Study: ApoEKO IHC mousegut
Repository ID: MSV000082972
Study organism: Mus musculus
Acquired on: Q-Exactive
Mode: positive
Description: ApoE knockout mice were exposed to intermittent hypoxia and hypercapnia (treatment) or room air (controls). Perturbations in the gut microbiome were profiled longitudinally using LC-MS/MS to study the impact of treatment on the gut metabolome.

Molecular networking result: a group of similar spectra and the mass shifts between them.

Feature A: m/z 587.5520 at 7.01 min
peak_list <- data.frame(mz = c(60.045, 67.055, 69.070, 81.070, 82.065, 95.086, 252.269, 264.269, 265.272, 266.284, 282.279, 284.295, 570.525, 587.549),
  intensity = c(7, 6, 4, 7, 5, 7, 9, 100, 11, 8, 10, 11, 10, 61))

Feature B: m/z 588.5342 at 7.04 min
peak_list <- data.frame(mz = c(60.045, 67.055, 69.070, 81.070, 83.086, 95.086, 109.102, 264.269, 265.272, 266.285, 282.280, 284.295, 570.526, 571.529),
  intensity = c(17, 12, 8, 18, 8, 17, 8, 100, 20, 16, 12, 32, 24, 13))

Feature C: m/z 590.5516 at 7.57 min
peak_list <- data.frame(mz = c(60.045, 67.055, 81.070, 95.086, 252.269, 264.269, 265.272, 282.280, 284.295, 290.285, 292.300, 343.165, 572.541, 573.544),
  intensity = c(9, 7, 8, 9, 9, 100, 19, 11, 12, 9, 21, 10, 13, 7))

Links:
B vs A: delta m/z 0.982, +O -HN
C vs B: delta m/z 2.017, +H2

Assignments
B: Likely formula C38H69NO3 ([M+H]+, ion C38H70NO3+). Class: Sphingolipids.
A: Precursor ion composition C38H71N2O2+; no structure assigned.
C: Lipid: Cer 18:1;O2/20:2 (C38H71NO3, [M+H]+).
